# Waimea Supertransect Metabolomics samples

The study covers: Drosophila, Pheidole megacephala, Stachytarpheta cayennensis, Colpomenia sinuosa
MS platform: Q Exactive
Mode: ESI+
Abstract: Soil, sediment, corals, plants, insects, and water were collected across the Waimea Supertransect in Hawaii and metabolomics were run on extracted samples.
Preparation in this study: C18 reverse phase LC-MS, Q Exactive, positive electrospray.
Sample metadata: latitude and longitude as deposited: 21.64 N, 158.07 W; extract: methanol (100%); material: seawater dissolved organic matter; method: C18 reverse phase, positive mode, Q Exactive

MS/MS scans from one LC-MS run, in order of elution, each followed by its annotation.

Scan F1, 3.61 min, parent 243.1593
225.149 ... 100.0 C13H21O3+ (loss of H2O), 115.076 ... 71.4 C6H11O2+, 111.081 ... 62.7 C7H11O+, 97.065 ... 49.8 C6H9O+, 207.138 ... 49.2 C13H19O2+ (loss of 2 H2O), 147.117 ... 40.4 C11H15+ (loss of C2H8O4), 189.128 ... 30.2 C13H17O+ (loss of 3 H2O), 99.045 ... 28.2 C5H7O2+, 93.071 ... 23.0 C7H9+, 161.133 ... 22.9 C12H17+ (loss of CH6O4), 79.055 ... 22.6 C6H7+, 119.086 ... 21.2 C9H11+, 105.070 ... 20.3 C8H9+, 81.071 ... 19.4 C6H9+, 141.055 ... 19.4 C7H9O3+, 101.060 ... 18.6 C5H9O2+, 95.086 ... 18.1 C7H11+, 123.081 ... 18.0 C8H11O+, 85.065 ... 16.6 C5H9O+, 226.171 ... 16.1, 207.102 ... 15.1, 133.102 ... 15.0 C10H13+
Annotation?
Formula only (level 4): C13H22O4, [M+H]+.

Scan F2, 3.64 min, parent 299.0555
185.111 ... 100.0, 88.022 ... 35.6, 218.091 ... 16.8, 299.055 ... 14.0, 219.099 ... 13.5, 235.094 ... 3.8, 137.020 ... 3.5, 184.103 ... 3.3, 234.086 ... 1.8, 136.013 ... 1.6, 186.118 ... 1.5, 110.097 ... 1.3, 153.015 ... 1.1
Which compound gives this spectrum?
Unassigned.

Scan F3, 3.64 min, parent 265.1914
219.186 ... 100.0 C14H23N2+ (loss of CH2O2), 247.181 ... 81.1 C15H23N2O+ (loss of H2O), 265.191 ... 61.7 precursor, 149.096 ... 3.3, 205.170 ... 3.3, 247.134 ... 3.2, 145.101 ... 2.7, 205.122 ... 2.5, 219.142 ... 2.4, 229.122 ... 2.1, 131.086 ... 2.0, 187.112 ... 1.9, 162.115 ... 1.9, 159.117 ... 1.8, 105.071 ... 1.8, 201.127 ... 1.7, 109.065 ... 1.6, 93.071 ... 1.6, 119.086 ... 1.6, 123.081 ... 1.6, 107.086 ... 1.5, 133.101 ... 1.3
Annotation?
Ion formula C15H25N2O2+; adduct and structure open. (p = 0.99)

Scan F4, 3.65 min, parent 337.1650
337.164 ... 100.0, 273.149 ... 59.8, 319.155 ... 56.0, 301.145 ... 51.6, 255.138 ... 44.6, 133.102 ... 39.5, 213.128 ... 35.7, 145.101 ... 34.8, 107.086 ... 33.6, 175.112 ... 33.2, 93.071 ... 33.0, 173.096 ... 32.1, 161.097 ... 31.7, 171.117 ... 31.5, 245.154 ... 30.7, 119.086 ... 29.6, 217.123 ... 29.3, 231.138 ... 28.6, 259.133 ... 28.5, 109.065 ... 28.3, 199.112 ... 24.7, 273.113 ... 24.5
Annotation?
Unknown.

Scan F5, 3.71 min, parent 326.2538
117.091 ... 100.0 C6H13O2+, 309.228 ... 41.3 C15H33O6+ (loss of NH3), 175.133 ... 30.4 C9H19O3+, 309.134 ... 14.9, 112.113 ... 14.4, 291.123 ... 11.9, 115.076 ... 8.9 C6H11O2+, 263.128 ... 7.6, 245.118 ... 7.2, 233.175 ... 6.9 C12H25O4+ (loss of C3H11NO2), 291.160 ... 6.0, 273.112 ... 5.5, 193.144 ... 5.3 C9H21O4+, 99.081 ... 5.0 C6H11O+, 217.123 ... 4.9, 206.126 ... 4.6, 149.096 ... 4.5 C10H13O+, 107.086 ... 4.0 C8H11+, 159.117 ... 3.8, 273.148 ... 3.8, 272.172 ... 3.7, 309.170 ... 3.6
Best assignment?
Likely formula C15H32O6 ([M+NH4]+, ion C15H36NO6+). (p = 0.98)

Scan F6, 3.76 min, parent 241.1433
241.144 ... 100.0 precursor, 139.112 ... 47.4 C9H15O+, 121.102 ... 42.2 C9H13+, 116.107 ... 39.5, 203.128 ... 25.6 C10H19O4+ (loss of C3H2), 81.071 ... 22.9 C6H9+, 93.071 ... 22.9 C7H9+, 95.086 ... 10.8 C7H11+, 97.065 ... 10.3 C6H9O+, 79.055 ... 9.5 C6H7+, 185.118 ... 9.4 C10H17O3+ (loss of C3H4O), 107.086 ... 8.4 C8H11+, 97.102 ... 6.6 C7H13+, 149.096 ... 6.6 C10H13O+ (loss of C3H8O3), 111.117 ... 5.1 C8H15+, 131.086 ... 5.0 C10H11+, 205.123 ... 5.0 C13H17O2+ (loss of 2 H2O), 223.133 ... 4.8 C13H19O3+ (loss of H2O), 83.050 ... 4.7 C5H7O+, 181.123 ... 4.5 C11H17O2+ (loss of C2H4O2), 98.097 ... 4.4, 177.128 ... 4.3 C12H17O+ (loss of CH2O2 + H2O)
What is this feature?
Ion formula C13H21O4+; adduct and structure open. (p = 0.99)

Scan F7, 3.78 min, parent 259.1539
139.112 ... 100.0 C9H15O+, 203.128 ... 80.8 C10H19O4+ (loss of C3H4O), 121.102 ... 74.0 C9H13+, 259.154 ... 65.7 precursor, 81.071 ... 36.2 C6H9+, 93.071 ... 31.0 C7H9+, 185.118 ... 30.0 C10H17O3+ (loss of C3H6O2), 200.165 ... 27.8, 97.102 ... 17.4 C7H13+, 97.065 ... 16.2 C6H9O+, 95.086 ... 16.1 C7H11+, 241.143 ... 13.3, 107.086 ... 11.5 C8H11+, 79.055 ... 11.4 C6H7+, 149.096 ... 10.8 C10H13O+, 111.117 ... 10.7 C8H15+, 131.086 ... 8.0 C10H11+, 83.050 ... 7.8 C5H7O+, 167.107 ... 5.2 C10H15O2+ (loss of C3H8O3), 119.086 ... 4.9 C9H11+, 123.081 ... 4.2 C8H11O+, 159.117 ... 3.9
Which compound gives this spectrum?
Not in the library, but it fragments like 10-Methoxy-10-oxodecanoic acid (COC(=O)CCCCCCCCC(=O)O) offset by +42.0106 = +C2H2O. So [M+H]+ of C13H22O5. Treat the relationship as a lead only.

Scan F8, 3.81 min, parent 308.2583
308.259 ... 100.0 precursor, 240.196 ... 79.0 C14H26NO2+ (loss of C5H8), 104.071 ... 57.9 C4H10NO2+, 170.118 ... 40.8 C9H16NO2+, 116.071 ... 38.6 C5H10NO2+, 172.133 ... 38.5 C9H18NO2+, 238.180 ... 34.5, 258.113 ... 30.8, 87.045 ... 18.4 C4H7O2+, 184.134 ... 16.5 C10H18NO2+, 290.178 ... 16.1, 276.123 ... 14.4, 98.061 ... 13.7 C5H8NO+, 150.091 ... 12.8 C9H12NO+, 290.142 ... 12.4, 107.086 ... 10.9 C8H11+, 262.146 ... 9.0, 86.097 ... 8.3 C5H12N+, 81.071 ... 8.1 C6H9+, 95.086 ... 7.8 C7H11+, 84.081 ... 7.5 C5H10N+, 86.061 ... 7.3 C4H8NO+
Annotation?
Ion formula C19H34NO2+; adduct and structure open. (p = 1.00)

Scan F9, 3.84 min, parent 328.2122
100.076 ... 100.0 C5H10NO+, 328.212 ... 99.4 precursor, 124.076 ... 91.0 C7H10NO+, 142.087 ... 89.1 C7H12NO2+, 293.139 ... 83.0, 84.081 ... 48.2 C5H10N+, 311.150 ... 46.1, 275.128 ... 35.3, 247.134 ... 33.2 C15H19O3+ (loss of C2H11NO2), 193.087 ... 26.8, 265.144 ... 25.8 C15H21O4+ (loss of C2H9NO), 219.138 ... 18.2, 205.122 ... 17.0, 229.123 ... 17.0 C15H17O2+ (loss of C2H13NO3), 133.101 ... 13.3 C10H13+, 147.081 ... 12.9 C10H11O+, 187.112 ... 11.9, 95.086 ... 11.7 C7H11+, 159.117 ... 11.4 C12H15+, 233.118 ... 11.3 C14H17O3+ (loss of C3H13NO2), 201.128 ... 11.2 C14H17O+, 119.086 ... 11.0 C9H11+
Identity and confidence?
Ion formula C17H30NO5+; adduct and structure open. (p = 0.93)

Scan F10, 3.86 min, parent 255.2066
238.180 ... 100.0 C14H24NO2+ (loss of NH3), 86.097 ... 72.1 C5H12N+, 255.207 ... 54.5 precursor, 84.081 ... 13.8 C5H10N+, 210.186 ... 11.7 C13H24NO+ (loss of CH3NO), 107.086 ... 5.9 C8H11+, 112.076 ... 5.7 C6H10NO+, 153.091 ... 5.4 C9H13O2+, 125.096 ... 4.5 C8H13O+, 170.118 ... 3.8, 135.081 ... 3.5, 79.055 ... 1.4, 97.102 ... 1.2, 93.070 ... 1.0, 152.107 ... 1.0
Annotation?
Tentative composition C14H27N2O2+. (p = 0.90)

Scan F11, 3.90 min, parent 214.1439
182.118 ... 100.0 C10H16NO2+ (loss of CH4O), 154.123 ... 39.2 C9H16NO+ (loss of C2H4O2), 86.097 ... 9.7 C5H12N+, 214.144 ... 9.6 precursor, 91.055 ... 8.2 C7H7+, 151.076 ... 6.8 C9H11O2+ (loss of C2H9NO), 101.060 ... 3.8, 129.055 ... 3.6, 196.133 ... 2.6, 116.071 ... 2.3, 147.044 ... 1.9, 168.138 ... 1.9, 112.076 ... 1.9, 160.121 ... 1.5, 178.131 ... 1.4, 99.045 ... 1.4, 137.060 ... 1.2, 95.086 ... 1.1, 136.120 ... 1.1
What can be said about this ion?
Likely formula C11H19NO3 ([M+H]+, ion C11H20NO3+). (p = 0.94).
Possible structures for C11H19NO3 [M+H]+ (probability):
methyl 5-oxo-5-piperidin-1-ylpentanoate, COC(=O)CCCC(=O)N1CCCCC1: 0.15
not listed: 0.85

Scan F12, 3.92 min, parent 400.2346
319.191 ... 100.0 C19H27O4+ (loss of CH7NO3), 365.197 ... 96.0 C20H29O6+ (loss of H2O + NH3), 347.186 ... 89.3 C20H27O5+ (loss of 2 H2O + NH3), 240.196 ... 67.6 C14H26NO2+, 329.174 ... 58.2, 301.181 ... 56.6 C19H25O3+ (loss of CH9NO4), 86.097 ... 56.5, 283.170 ... 37.9 C19H23O2+, 99.045 ... 29.5 C5H7O2+, 311.165 ... 28.7 C20H23O3+ (loss of H11NO4), 365.159 ... 27.5, 205.122 ... 25.6 C13H17O2+, 293.177 ... 25.2 C17H25O4+, 338.233 ... 24.6 C19H32NO4+ (loss of CH2O3), 165.091 ... 24.5 C10H13O2+, 102.092 ... 22.8, 135.081 ... 21.2 C9H11O+, 107.086 ... 20.5 C8H11+, 319.154 ... 20.1 C18H23O5+ (loss of C2H11NO2), 84.081 ... 19.7, 301.144 ... 18.8 C18H21O4+ (loss of C2H13NO3), 273.186 ... 18.6 C18H25O2+
Which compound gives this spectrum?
Ion formula C20H34NO7+; adduct and structure open. (p = 0.99)

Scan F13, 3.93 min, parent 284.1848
231.138 ... 100.0 C15H19O2+ (loss of 2 H2O + NH3), 249.149 ... 72.5 C15H21O3+ (loss of H2O + NH3), 191.107 ... 54.3 C12H15O2+ (loss of C3H11NO2), 171.117 ... 47.7 C13H15+, 173.096 ... 41.7 C12H13O+, 213.128 ... 26.6 C15H17O+ (loss of H9NO3), 189.128 ... 22.4 C13H17O+ (loss of C2H9NO3), 266.175 ... 21.6 C15H24NO3+ (loss of H2O), 99.045 ... 21.1 C5H7O2+, 267.159 ... 21.1, 145.101 ... 20.7 C11H13+, 137.060 ... 20.4 C8H9O2+, 131.086 ... 20.3 C10H11+, 185.133 ... 16.0 C14H17+ (loss of CH9NO4), 112.076 ... 14.6, 86.097 ... 13.2, 203.143 ... 12.1 C14H19O+ (loss of CH7NO3), 107.086 ... 11.3 C8H11+, 207.138 ... 11.1 C13H19O2+ (loss of C2H7NO2), 147.117 ... 10.8 C11H15+, 130.087 ... 10.1, 161.096 ... 9.7
What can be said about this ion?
Ion formula C15H26NO4+; adduct and structure open. (p = 1.00)

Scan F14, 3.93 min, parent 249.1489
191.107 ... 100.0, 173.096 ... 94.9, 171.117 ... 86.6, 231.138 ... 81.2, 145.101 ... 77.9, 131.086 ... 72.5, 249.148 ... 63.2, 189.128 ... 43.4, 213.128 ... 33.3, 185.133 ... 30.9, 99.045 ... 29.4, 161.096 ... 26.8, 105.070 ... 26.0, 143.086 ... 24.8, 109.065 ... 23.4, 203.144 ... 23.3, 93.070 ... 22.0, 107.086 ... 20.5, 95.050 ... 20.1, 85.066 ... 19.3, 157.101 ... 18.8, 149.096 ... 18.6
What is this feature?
Not annotated.

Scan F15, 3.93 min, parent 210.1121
164.107 ... 100.0 C10H14NO+ (loss of CH2O2), 182.118 ... 81.7 C10H16NO2+ (loss of CO), 120.081 ... 76.0 C8H10N+ (loss of C3H6O3), 210.113 ... 39.9 precursor, 192.102 ... 32.0, 136.112 ... 14.0 C9H14N+ (loss of C2H2O3), 147.117 ... 12.6, 148.076 ... 11.1 C9H10NO+ (loss of C2H6O2), 81.071 ... 11.0 C6H9+, 82.066 ... 7.0 C5H8N+, 146.095 ... 6.0, 123.117 ... 5.3 C9H15+ (loss of C2HNO3), 119.086 ... 5.3 C9H11+ (loss of C2H5NO3), 83.050 ... 5.1 C5H7O+, 105.070 ... 5.0 C8H9+, 91.055 ... 4.8 C7H7+, 165.128 ... 4.8, 192.138 ... 4.5, 121.102 ... 4.4 C9H13+ (loss of C2H3NO3), 94.066 ... 3.8, 93.070 ... 3.7, 107.086 ... 3.5
What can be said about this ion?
Likely formula C11H15NO3 ([M+H]+, ion C11H16NO3+). (p = 0.84)

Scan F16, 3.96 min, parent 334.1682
299.132 ... 100.0 C15H23O4S+ (loss of H2O + NH3), 317.142 ... 24.3, 271.137 ... 23.0 C14H23O3S+ (loss of CH5NO2), 334.167 ... 17.8 precursor, 281.120 ... 13.0, 109.065 ... 11.6 C7H9O+, 121.102 ... 8.6 C9H13+, 167.107 ... 8.4 C10H15O2+, 100.077 ... 8.4, 317.176 ... 8.2, 253.126 ... 8.0 C14H21O2S+ (loss of CH7NO3), 316.157 ... 7.8, 91.055 ... 7.5 C7H7+, 107.086 ... 7.0 C8H11+, 205.068 ... 6.6 C12H13OS+, 99.045 ... 6.6 C5H7O2+, 149.097 ... 6.0 C10H13O+, 133.101 ... 5.8 C10H13+, 93.070 ... 5.5 C7H9+, 81.071 ... 5.4 C6H9+, 155.016 ... 5.2 C7H7O2S+, 83.050 ... 5.2 C5H7O+
Best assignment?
Likely formula C15H24O5S ([M+NH4]+, ion C15H28NO5S+). (p = 0.94)

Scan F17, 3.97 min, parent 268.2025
183.113 ... 100.0 C9H15N2O2+ (loss of C5H11N), 112.076 ... 43.0 C6H10NO+, 155.118 ... 42.9 C8H15N2O+, 86.097 ... 22.3 C5H12N+, 204.147 ... 6.6, 250.150 ... 4.8, 251.128 ... 4.4, 222.156 ... 2.4, 166.095 ... 2.3, 233.118 ... 2.2, 176.151 ... 2.2, 232.142 ... 1.8, 268.204 ... 1.8 precursor, 107.086 ... 1.7, 165.091 ... 1.3, 121.102 ... 1.3, 99.045 ... 1.3, 205.122 ... 1.1, 250.181 ... 1.1, 108.089 ... 1.1, 84.082 ... 1.1, 120.089 ... 1.0
What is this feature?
Likely formula C14H25N3O2 ([M+H]+, ion C14H26N3O2+). (p = 0.96).
Possible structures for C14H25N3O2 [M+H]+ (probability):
CC(NC(=O)N1CCCCC1)C(=O)N1CCCCC1: 0.32
not listed: 0.68

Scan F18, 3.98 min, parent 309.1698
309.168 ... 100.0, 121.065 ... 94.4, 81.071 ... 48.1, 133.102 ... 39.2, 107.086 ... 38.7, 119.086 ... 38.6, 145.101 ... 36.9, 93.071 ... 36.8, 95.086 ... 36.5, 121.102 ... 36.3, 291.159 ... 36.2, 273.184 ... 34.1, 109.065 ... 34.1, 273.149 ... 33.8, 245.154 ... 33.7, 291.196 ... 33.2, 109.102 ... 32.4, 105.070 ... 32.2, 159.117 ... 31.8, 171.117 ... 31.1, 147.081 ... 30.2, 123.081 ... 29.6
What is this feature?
No annotation.

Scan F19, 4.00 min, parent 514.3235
99.045 ... 100.0 C5H7O2+, 89.060 ... 57.8 C4H9O2+, 133.086 ... 41.7 C6H13O3+, 99.081 ... 22.1 C6H11O+, 81.071 ... 12.7 C6H9+, 215.127 ... 12.5, 87.045 ... 11.2 C4H7O2+, 497.297 ... 10.3 C23H45O11+ (loss of NH3), 143.107 ... 9.4 C8H15O2+, 177.113 ... 9.3 C8H17O4+, 143.071 ... 7.4 C7H11O3+, 259.155 ... 7.0 C13H23O5+, 303.181 ... 6.2, 111.045 ... 6.2 C6H7O2+, 95.050 ... 5.9 C6H7O+, 479.190 ... 5.8, 107.086 ... 5.7 C8H11+, 117.055 ... 5.4 C5H9O3+, 95.086 ... 5.2 C7H11+, 347.208 ... 4.5, 139.076 ... 4.4 C8H11O2+, 135.081 ... 4.4 C9H11O+
What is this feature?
Likely formula C23H44O11 ([M+NH4]+, ion C23H48NO11+). (p = 0.93)

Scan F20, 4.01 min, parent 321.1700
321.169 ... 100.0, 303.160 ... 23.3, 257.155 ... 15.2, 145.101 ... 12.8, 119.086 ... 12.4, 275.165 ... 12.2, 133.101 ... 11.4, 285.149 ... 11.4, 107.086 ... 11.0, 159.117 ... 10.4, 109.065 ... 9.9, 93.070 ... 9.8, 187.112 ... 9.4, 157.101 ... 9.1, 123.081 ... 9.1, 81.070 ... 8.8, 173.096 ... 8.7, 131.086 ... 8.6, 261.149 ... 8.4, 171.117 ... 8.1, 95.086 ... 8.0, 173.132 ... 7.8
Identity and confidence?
No annotation.
